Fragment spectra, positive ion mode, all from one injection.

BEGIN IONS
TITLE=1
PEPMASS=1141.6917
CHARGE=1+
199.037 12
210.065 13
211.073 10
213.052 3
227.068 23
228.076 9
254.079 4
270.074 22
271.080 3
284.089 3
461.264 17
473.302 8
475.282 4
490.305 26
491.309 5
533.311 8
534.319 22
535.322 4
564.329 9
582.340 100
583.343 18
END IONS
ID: No confident match or formula. RT = 509 s

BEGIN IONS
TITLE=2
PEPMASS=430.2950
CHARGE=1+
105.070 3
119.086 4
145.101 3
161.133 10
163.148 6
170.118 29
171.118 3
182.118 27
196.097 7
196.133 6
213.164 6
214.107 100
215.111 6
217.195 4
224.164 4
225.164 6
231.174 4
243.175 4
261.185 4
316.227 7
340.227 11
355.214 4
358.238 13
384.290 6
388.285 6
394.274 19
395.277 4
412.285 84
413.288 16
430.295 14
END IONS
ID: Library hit: CCC(C)c1c(O)c(C(=O)C2C3C(C)CC(C)CC3C=CC2C2(C)OC2C)c(O)n1C; C26H39NO4; [M+H]+. RT = 510 s.
Peak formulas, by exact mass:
  m/z 105.070 C8H9+
  m/z 119.086 C9H11+
  m/z 145.101 C11H13+
  m/z 161.133 C12H17+
  m/z 163.148 C12H19+
  m/z 170.118 C9H16NO2+
  m/z 182.118 C10H16NO2+
  m/z 196.097 C10H14NO3+
  m/z 196.133 C11H18NO2+
  m/z 213.164 C16H21+
  m/z 214.107 C10H16NO4+
  m/z 217.195 C16H25+
  m/z 224.164 C13H22NO2+
  m/z 225.164 C17H21+
  m/z 231.174 C16H23O+ (C10H17NO3 lost)
  m/z 243.175 C17H23O+ (C9H17NO3 lost)
  m/z 261.185 C17H25O2+ (C9H15NO2 lost)
  m/z 316.227 C20H30NO2+ (C6H10O2 lost)
  m/z 340.227 C22H30NO2+ (C4H10O2 lost)
  m/z 358.238 C22H32NO3+ (C4H8O lost)
  m/z 384.290 C25H38NO2+ (CH2O2 lost)
  m/z 388.285 C24H38NO3+ (C2H2O lost)
  m/z 394.274 C26H36NO2+ (2 H2O lost)
  m/z 412.285 C26H38NO3+ (H2O lost)
  m/z 430.295 C26H40NO4+ precursor

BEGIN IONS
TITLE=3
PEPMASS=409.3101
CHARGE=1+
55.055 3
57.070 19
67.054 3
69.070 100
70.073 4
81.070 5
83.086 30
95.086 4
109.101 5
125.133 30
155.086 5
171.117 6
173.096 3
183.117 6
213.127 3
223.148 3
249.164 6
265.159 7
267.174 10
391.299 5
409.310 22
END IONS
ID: Composition C28H41O2+; not identified further. (p = 0.97). RT = 510 s.
Peak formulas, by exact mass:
  m/z 57.070 C4H9+
  m/z 69.070 C5H9+
  m/z 81.070 C6H9+
  m/z 83.086 C6H11+
  m/z 95.086 C7H11+
  m/z 109.101 C8H13+
  m/z 125.133 C9H17+
  m/z 155.086 C12H11+
  m/z 171.117 C13H15+
  m/z 183.117 C14H15+
  m/z 249.164 C19H21+ (C9H20O2 lost)
  m/z 265.159 C19H21O+ (C9H20O lost)
  m/z 267.174 C19H23O+ (C9H18O lost)
  m/z 391.299 C28H39O+ (H2O lost)
  m/z 409.310 C28H41O2+ precursor

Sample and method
Species: Alternaria
Instrument: Q Exactive
Extract: ethyl acetate
Time: 3 weeks
Material: fungal culture extract
Method: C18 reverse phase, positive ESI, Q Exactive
Title: Chemical and Genetic Fungal Diversity
Keywords: LCMS, ALTERNARIA
Accession: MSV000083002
